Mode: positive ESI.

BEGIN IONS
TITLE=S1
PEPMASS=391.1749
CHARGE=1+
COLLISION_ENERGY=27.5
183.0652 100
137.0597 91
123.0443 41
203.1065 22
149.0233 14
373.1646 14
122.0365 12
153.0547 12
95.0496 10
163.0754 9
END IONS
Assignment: Likely formula C21H26O7 ([M+H]+, ion C21H27O7+).
Peak assignments: 95.0496: C6H7O+ | 122.0365: C7H6O2+• | 123.0443: C7H7O2+ | 137.0597: C8H9O2+ | 149.0233: C8H5O3+ | 153.0547: C8H9O3+ | 163.0754: C10H11O2+ | 183.0652: C9H11O4+ | 203.1065: C13H15O2+ | 373.1646: C21H25O6+

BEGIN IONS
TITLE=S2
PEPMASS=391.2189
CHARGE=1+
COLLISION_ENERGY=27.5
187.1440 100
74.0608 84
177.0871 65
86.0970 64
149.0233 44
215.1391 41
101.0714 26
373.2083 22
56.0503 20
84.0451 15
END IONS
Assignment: Likely formula C16H30N4O7 ([M+H]+, ion C16H31N4O7+). Likely class: Polypeptides.
Peak assignments: 56.0503: C3H6N+ | 74.0608: C3H8NO+ | 84.0451: C4H6NO+ | 86.0970: C5H12N+ | 101.0714: C4H9N2O+ | 149.0233: C8H5O3+ | 177.0871: C6H13N2O4+ | 187.1440: C9H19N2O2+ | 215.1391: C10H19N2O3+ | 373.2083: C16H29N4O6+

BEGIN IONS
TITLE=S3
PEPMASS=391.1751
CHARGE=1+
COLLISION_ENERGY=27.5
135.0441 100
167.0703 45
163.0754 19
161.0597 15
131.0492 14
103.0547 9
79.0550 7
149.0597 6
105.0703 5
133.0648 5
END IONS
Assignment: Likely formula C21H26O7 ([M+H]+, ion C21H27O7+). Likely class: Dibenzylbutane lignans.
Peak assignments: 79.0550: C6H7+ | 103.0547: C8H7+ | 105.0703: C8H9+ | 131.0492: C9H7O+ | 133.0648: C9H9O+ | 135.0441: C8H7O2+ | 149.0597: C9H9O2+ | 161.0597: C10H9O2+ | 163.0754: C10H11O2+ | 167.0703: C9H11O3+
Structure candidates for C21H26O7 [M+H]+, most likely first: 19% COc1cc(CC(CO)C(CO)Cc2ccc3c(c2)OCO3)cc(OC)c1O (in silico) | 4% COc1cc(CC(CO)C(CO)Cc2ccc3c(c2)OCO3)cc(O)c1OC (in silico) | 77% none of these

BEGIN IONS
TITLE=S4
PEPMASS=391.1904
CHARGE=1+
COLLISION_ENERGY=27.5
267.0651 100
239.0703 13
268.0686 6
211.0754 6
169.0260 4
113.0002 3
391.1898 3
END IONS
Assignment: Likely formula C25H26O4 ([M+H]+, ion C25H27O4+). Likely class: Isoflavonoids.
Peak assignments: 211.0754: C14H11O2+ | 239.0703: C15H11O3+ | 267.0651: C16H11O4+ | 391.1898: C25H27O4+ precursor
Structure candidates for C25H26O4 [M+H]+, most likely first: 28% CC(C)=CCCC(C)=CCc1cc(-c2coc3cc(O)ccc3c2=O)ccc1O | 12% CC(C)=CCCC(C)=CCc1c(O)ccc2c(=O)c(-c3ccc(O)cc3)coc12 | 60% none of these

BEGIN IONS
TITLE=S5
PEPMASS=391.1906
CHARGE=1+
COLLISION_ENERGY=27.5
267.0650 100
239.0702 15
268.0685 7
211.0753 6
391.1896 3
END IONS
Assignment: Likely formula C25H26O4 ([M+H]+, ion C25H27O4+). Likely class: Isoflavonoids.
Peak assignments: 211.0753: C14H11O2+ | 239.0702: C15H11O3+ | 267.0650: C16H11O4+ | 391.1896: C25H27O4+ precursor
Structure candidates for C25H26O4 [M+H]+, most likely first: 29% CC(C)=CCCC(C)=CCc1cc(-c2coc3cc(O)ccc3c2=O)ccc1O | 12% CC(C)=CCCC(C)=CCc1c(O)ccc2c(=O)c(-c3ccc(O)cc3)coc12 | 59% none of these

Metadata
Study organism: Rostellularia procumbens
MS platform: Q Exactive
Project: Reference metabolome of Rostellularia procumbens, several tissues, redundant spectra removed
